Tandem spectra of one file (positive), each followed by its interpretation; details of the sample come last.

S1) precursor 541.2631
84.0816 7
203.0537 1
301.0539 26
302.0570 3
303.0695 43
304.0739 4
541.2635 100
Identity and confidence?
No annotation. Observed at 777 s.

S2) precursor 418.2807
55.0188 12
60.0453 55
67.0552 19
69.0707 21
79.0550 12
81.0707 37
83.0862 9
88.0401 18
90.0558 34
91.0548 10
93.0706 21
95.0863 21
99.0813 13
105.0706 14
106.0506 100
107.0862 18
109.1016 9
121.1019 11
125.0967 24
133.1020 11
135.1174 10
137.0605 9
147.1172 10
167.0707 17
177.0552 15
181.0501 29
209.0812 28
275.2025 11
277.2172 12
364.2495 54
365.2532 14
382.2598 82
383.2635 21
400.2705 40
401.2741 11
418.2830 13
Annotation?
C21H40NO7+; most likely C21H39NO7 as [M+H]+. No structure assigned. Class: Carboxylic acids and derivatives. Observed at 777 s.
Peak assignments: 418.2830 precursor; 400.2705 C21H38NO6+; 382.2598 C21H36NO5+; 364.2495 C21H34NO4+; 277.2172 C18H29O2+; 275.2025 C18H27O2+; 209.0812 C11H13O4+; 181.0501 C9H9O4+; 177.0552 C10H9O3+; 167.0707 C9H11O3+; 147.1172 C11H15+; 137.0605 C8H9O2+; 135.1174 C10H15+; 133.1020 C10H13+; 125.0967 C8H13O+; 121.1019 C9H13+; 109.1016 C8H13+; 107.0862 C8H11+; 106.0506 C3H8NO3+; 105.0706 C8H9+; 99.0813 C6H11O+; 95.0863 C7H11+; 93.0706 C7H9+; 91.0548 C7H7+; 90.0558 C3H8NO2+; 88.0401 C3H6NO2+; 83.0862 C6H11+; 81.0707 C6H9+; 79.0550 C6H7+; 69.0707 C5H9+; 67.0552 C5H7+; 60.0453 C2H6NO+; 55.0188 C3H3O+

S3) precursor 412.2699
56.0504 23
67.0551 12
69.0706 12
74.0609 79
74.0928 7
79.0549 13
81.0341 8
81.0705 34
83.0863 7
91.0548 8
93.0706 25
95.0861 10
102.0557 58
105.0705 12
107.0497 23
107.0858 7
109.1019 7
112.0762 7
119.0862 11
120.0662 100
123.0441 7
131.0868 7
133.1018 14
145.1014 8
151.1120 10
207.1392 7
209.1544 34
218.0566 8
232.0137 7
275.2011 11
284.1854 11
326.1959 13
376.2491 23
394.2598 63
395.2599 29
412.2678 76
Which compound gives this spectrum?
Unknown. Observed at 778 s.

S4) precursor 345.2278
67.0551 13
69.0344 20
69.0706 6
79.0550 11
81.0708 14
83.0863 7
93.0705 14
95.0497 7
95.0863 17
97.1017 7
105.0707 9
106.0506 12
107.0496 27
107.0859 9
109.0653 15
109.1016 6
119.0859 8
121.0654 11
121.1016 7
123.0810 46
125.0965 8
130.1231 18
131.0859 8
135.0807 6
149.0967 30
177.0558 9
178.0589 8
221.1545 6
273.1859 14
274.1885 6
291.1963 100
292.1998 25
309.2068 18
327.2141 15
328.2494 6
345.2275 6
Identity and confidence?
C18H33O6+; most likely C18H32O6 as [M+H]+. No structure assigned. Observed at 780 s.
Peak assignments: 345.2275 precursor; 309.2068 C18H29O4+; 291.1963 C18H27O3+; 273.1859 C18H25O2+; 177.0558 C10H9O3+; 149.0967 C10H13O+; 135.0807 C9H11O+; 131.0859 C10H11+; 125.0965 C8H13O+; 123.0810 C8H11O+; 121.1016 C9H13+; 121.0654 C8H9O+; 119.0859 C9H11+; 109.1016 C8H13+; 109.0653 C7H9O+; 107.0859 C8H11+; 107.0496 C7H7O+; 105.0707 C8H9+; 97.1017 C7H13+; 95.0863 C7H11+; 95.0497 C6H7O+; 93.0705 C7H9+; 83.0863 C6H11+; 81.0708 C6H9+; 79.0550 C6H7+; 69.0706 C5H9+; 69.0344 C4H5O+; 67.0551 C5H7+
Candidates for C18H32O6 [M+H]+, with the chance of each: delta14-10-PhytoF, CCC(O)C=CC1OC(C(O)CCCCCCCC(=O)O)CC1O: 7%; FA 18:2+4O, CCC(O)C1CC(O)C(C=CC(O)CCCCCCCC(=O)O)O1: 6%; delta10-13-PhytoF, CCC1OC(C(O)C=CC(O)CCCCCCCC(=O)O)CC1O: 4%; delta14-9-PhytoF, CCC(O)C=CC(O)C1CC(O)C(CCCCCCCC(=O)O)O1: 4%; other: 79%

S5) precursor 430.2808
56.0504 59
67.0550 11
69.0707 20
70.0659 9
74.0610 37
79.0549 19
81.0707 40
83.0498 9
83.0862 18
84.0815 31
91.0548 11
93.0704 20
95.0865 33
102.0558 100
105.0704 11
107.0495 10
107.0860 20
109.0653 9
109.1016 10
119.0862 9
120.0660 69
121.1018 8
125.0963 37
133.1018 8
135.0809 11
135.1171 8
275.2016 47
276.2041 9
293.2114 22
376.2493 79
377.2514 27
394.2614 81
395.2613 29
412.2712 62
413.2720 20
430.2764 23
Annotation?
C22H40NO7+; most likely C22H39NO7 as [M+H]+. No structure assigned. Observed at 782 s.
Peak assignments: 412.2712 C22H38NO6+; 394.2614 C22H36NO5+; 376.2493 C22H34NO4+; 135.1171 C10H15+; 135.0809 C9H11O+; 133.1018 C10H13+; 125.0963 C8H13O+; 121.1018 C9H13+; 120.0660 C4H10NO3+; 119.0862 C9H11+; 109.1016 C8H13+; 109.0653 C7H9O+; 107.0860 C8H11+; 107.0495 C7H7O+; 105.0704 C8H9+; 102.0558 C4H8NO2+; 95.0865 C7H11+; 93.0704 C7H9+; 91.0548 C7H7+; 84.0815 C5H10N+; 83.0862 C6H11+; 83.0498 C5H7O+; 81.0707 C6H9+; 79.0549 C6H7+; 74.0610 C3H8NO+; 70.0659 C4H8N+; 69.0707 C5H9+; 67.0550 C5H7+; 56.0504 C3H6N+

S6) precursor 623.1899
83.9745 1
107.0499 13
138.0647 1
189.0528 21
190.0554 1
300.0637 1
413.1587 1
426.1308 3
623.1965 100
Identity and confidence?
Not annotated. Observed at 784 s.

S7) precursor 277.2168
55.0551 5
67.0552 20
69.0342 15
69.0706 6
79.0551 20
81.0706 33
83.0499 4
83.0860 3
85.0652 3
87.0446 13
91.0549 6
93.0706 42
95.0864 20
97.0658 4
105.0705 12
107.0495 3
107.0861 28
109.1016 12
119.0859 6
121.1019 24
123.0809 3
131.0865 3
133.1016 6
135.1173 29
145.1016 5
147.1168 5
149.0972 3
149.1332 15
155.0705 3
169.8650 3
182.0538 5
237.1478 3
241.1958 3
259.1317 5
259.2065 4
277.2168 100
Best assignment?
Ion formula C18H29O2+; adduct and structure open. Observed at 787 s.
Peak assignments: 277.2168 precursor; 259.2065 C18H27O+; 241.1958 C18H25+; 149.1332 C11H17+; 149.0972 C10H13O+; 147.1168 C11H15+; 145.1016 C11H13+; 135.1173 C10H15+; 133.1016 C10H13+; 131.0865 C10H11+; 123.0809 C8H11O+; 121.1019 C9H13+; 119.0859 C9H11+; 109.1016 C8H13+; 107.0861 C8H11+; 107.0495 C7H7O+; 105.0705 C8H9+; 97.0658 C6H9O+; 95.0864 C7H11+; 93.0706 C7H9+; 91.0549 C7H7+; 87.0446 C4H7O2+; 85.0652 C5H9O+; 83.0860 C6H11+; 83.0499 C5H7O+; 81.0706 C6H9+; 79.0551 C6H7+; 69.0706 C5H9+; 69.0342 C4H5O+; 67.0552 C5H7+; 55.0551 C4H7+

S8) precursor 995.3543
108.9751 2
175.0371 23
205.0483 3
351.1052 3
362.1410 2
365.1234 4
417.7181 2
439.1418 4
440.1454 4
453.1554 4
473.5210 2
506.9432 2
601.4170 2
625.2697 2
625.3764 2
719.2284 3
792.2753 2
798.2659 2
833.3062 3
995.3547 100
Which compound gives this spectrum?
Unknown. Observed at 788 s.

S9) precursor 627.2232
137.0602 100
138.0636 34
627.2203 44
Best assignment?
Not annotated. Observed at 789 s.

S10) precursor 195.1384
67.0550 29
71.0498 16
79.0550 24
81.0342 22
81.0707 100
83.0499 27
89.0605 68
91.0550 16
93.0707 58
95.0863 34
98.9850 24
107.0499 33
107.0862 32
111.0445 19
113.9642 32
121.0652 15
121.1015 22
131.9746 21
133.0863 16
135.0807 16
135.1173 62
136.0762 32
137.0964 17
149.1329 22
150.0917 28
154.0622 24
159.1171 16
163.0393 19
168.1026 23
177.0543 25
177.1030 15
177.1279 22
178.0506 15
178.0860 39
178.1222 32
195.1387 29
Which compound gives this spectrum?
Ion formula C12H19O2+; adduct and structure open. May be an in-source fragment. Observed at 790 s.
Peak assignments: 195.1387 precursor; 177.1279 C12H17O+; 159.1171 C12H15+; 149.1329 C11H17+; 137.0964 C9H13O+; 135.1173 C10H15+; 135.0807 C9H11O+; 121.1015 C9H13+; 121.0652 C8H9O+; 111.0445 C6H7O2+; 107.0862 C8H11+; 107.0499 C7H7O+; 95.0863 C7H11+; 93.0707 C7H9+; 91.0550 C7H7+; 83.0499 C5H7O+; 81.0707 C6H9+; 81.0342 C5H5O+; 79.0550 C6H7+; 71.0498 C4H7O+; 67.0550 C5H7+

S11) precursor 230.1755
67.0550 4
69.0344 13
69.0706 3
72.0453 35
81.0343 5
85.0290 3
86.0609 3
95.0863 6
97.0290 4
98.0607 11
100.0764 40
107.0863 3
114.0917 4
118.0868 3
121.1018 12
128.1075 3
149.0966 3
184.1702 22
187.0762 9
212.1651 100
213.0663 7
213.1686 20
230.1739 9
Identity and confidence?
C12H24NO3+; most likely C12H23NO3 as [M+H]+. No structure assigned. Observed at 792 s.
Peak assignments: 230.1739 precursor; 212.1651 C12H22NO2+; 184.1702 C11H22NO+; 121.1018 C9H13+; 114.0917 C6H12NO+; 100.0764 C5H10NO+; 98.0607 C5H8NO+; 95.0863 C7H11+; 81.0343 C5H5O+; 72.0453 C3H6NO+; 69.0344 C4H5O+
Candidates for C12H23NO3 [M+H]+, with the chance of each: 10-(dimethylamino)-10-oxodecanoic acid, CN(C)C(=O)CCCCCCCCC(=O)O (in silico): 21%; other: 79%

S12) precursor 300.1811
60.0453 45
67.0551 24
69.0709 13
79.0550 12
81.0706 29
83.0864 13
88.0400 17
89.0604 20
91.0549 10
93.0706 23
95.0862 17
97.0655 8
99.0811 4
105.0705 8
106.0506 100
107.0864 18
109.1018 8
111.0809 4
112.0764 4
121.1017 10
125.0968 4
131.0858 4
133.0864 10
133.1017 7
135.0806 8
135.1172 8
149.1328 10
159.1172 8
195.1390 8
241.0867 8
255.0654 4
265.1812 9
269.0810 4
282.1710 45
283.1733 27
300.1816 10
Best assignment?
Ion formula C15H26NO5+; adduct and structure open. Observed at 798 s.
Peak assignments: 300.1816 precursor; 282.1710 C15H24NO4+; 195.1390 C12H19O2+; 159.1172 C12H15+; 149.1328 C11H17+; 135.1172 C10H15+; 135.0806 C9H11O+; 133.1017 C10H13+; 133.0864 C6H13O3+; 131.0858 C10H11+; 125.0968 C8H13O+; 121.1017 C9H13+; 112.0764 C6H10NO+; 111.0809 C7H11O+; 109.1018 C8H13+; 107.0864 C8H11+; 106.0506 C3H8NO3+; 105.0705 C8H9+; 97.0655 C6H9O+; 95.0862 C7H11+; 93.0706 C7H9+; 91.0549 C7H7+; 89.0604 C4H9O2+; 88.0400 C3H6NO2+; 83.0864 C6H11+; 81.0706 C6H9+; 79.0550 C6H7+; 69.0709 C5H9+; 67.0551 C5H7+; 60.0453 C2H6NO+

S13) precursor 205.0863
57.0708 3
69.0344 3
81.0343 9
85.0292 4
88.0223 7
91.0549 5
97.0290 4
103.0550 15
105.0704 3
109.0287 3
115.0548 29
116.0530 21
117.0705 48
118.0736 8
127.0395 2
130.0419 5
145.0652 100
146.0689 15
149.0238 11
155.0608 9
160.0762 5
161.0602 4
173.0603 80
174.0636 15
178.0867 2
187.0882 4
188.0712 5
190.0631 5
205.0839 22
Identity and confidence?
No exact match. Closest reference: Sinapyl alcohol, COc1cc(C=CCO)cc(OC)c1O ([M+H-H2O]+ 193.0859), shifted by +12.0000 (+C). That gives C12H13O3+. The link is tentative. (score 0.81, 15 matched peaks). Observed at 800 s.
Peak assignments: 173.0603 C11H9O2+; 161.0602 C10H9O2+; 145.0652 C10H9O+; 117.0705 C9H9+; 115.0548 C9H7+; 105.0704 C8H9+; 103.0550 C8H7+; 91.0549 C7H7+

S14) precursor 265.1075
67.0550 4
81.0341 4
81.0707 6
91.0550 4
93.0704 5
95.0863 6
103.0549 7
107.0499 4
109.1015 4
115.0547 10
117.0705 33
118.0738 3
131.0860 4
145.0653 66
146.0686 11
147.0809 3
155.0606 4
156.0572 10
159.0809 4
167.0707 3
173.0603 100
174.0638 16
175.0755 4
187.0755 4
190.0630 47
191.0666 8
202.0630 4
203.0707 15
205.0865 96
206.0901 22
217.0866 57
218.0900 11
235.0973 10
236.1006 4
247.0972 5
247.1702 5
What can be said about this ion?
Ion formula C14H17O5+; adduct and structure open. Observed at 801 s.
Peak assignments: 247.0972 C14H15O4+; 235.0973 C13H15O4+; 217.0866 C13H13O3+; 205.0865 C12H13O3+; 203.0707 C12H11O3+; 190.0630 C11H10O3+•; 173.0603 C11H9O2+; 145.0653 C10H9O+; 131.0860 C10H11+; 117.0705 C9H9+; 115.0547 C9H7+; 109.1015 C8H13+; 103.0549 C8H7+; 95.0863 C7H11+; 93.0704 C7H9+; 81.0707 C6H9+; 67.0550 C5H7+

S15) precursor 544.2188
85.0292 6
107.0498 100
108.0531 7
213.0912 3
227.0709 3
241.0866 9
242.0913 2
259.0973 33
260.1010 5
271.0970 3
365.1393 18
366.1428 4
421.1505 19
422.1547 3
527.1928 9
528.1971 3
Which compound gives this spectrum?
C28H34NO10+; most likely C28H30O10 as [M+NH4]+. No structure assigned. Observed at 803 s.
Peak assignments: 527.1928 C28H31O10+; 421.1505 C21H25O9+; 365.1393 C22H21O5+; 259.0973 C15H15O4+; 241.0866 C15H13O3+; 107.0498 C7H7O+; 85.0292 C4H5O2+

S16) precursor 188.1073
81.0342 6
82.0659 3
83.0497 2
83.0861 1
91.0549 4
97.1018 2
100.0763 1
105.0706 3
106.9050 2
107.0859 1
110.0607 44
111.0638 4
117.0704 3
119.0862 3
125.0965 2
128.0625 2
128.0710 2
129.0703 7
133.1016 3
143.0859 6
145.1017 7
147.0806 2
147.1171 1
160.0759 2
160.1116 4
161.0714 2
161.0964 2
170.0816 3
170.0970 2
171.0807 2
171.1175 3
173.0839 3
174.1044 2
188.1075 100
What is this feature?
Ion formula C12H14NO+; adduct and structure open. Observed at 803 s.
Peak assignments: 188.1075 precursor; 171.0807 C12H11O+; 170.0970 C12H12N+; 160.0759 C10H10NO+; 145.1017 C11H13+; 143.0859 C11H11+; 133.1016 C10H13+; 129.0703 C10H9+; 119.0862 C9H11+; 117.0704 C9H9+; 110.0607 C6H8NO+; 105.0706 C8H9+; 91.0549 C7H7+; 82.0659 C5H8N+; 81.0342 C5H5O+

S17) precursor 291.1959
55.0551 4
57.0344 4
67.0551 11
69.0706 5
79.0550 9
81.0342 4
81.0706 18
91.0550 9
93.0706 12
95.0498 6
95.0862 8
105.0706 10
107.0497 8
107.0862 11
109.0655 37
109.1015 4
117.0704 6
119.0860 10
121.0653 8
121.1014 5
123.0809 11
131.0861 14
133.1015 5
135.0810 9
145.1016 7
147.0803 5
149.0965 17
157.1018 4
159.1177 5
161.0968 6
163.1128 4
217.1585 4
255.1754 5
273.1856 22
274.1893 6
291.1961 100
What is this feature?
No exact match. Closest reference: FA 18:3;O2 ([M+H-H2O]+ 293.2111), shifted by -2.0157 (-H2). Ion formula C18H27O3+. The scaffold is a hypothesis. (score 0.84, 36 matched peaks). Observed at 806 s.
Peak assignments: 291.1961 precursor; 273.1856 C18H25O2+; 163.1128 C11H15O+; 161.0968 C11H13O+; 159.1177 C12H15+; 157.1018 C12H13+; 149.0965 C10H13O+; 147.0803 C10H11O+; 145.1016 C11H13+; 135.0810 C9H11O+; 133.1015 C10H13+; 131.0861 C10H11+; 123.0809 C8H11O+; 121.1014 C9H13+; 121.0653 C8H9O+; 119.0860 C9H11+; 117.0704 C9H9+; 109.1015 C8H13+; 109.0655 C7H9O+; 107.0862 C8H11+; 107.0497 C7H7O+; 105.0706 C8H9+; 95.0862 C7H11+; 95.0498 C6H7O+; 93.0706 C7H9+; 91.0550 C7H7+; 81.0706 C6H9+; 81.0342 C5H5O+; 79.0550 C6H7+; 69.0706 C5H9+; 67.0551 C5H7+; 57.0344 C3H5O+; 55.0551 C4H7+

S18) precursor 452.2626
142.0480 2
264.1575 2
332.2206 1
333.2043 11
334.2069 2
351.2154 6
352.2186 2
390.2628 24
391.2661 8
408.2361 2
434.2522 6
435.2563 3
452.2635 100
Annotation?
C22H39NNaO7+; most likely C22H39NO7 as [M+Na]+. No structure assigned. Observed at 809 s.
Peak assignments: 452.2635 precursor; 390.2628 C21H37NNaO4+; 351.2154 C18H32NaO5+; 332.2206 C18H31NNaO3+; 264.1575 C13H23NNaO3+; 142.0480 C4H9NNaO3+

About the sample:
Species: Cyrtopodium glutiniferum
Instrument: Q Exactive Plus
Study design: Extracts of the orchid Cyrtopodium glutiniferum from the Brazilian Atlantic Forest were profiled by LC-MS for bioprospecting of potentially therapeutic compounds. Runs come from two sample groups, each with three samples injected in triplicate.
Preparation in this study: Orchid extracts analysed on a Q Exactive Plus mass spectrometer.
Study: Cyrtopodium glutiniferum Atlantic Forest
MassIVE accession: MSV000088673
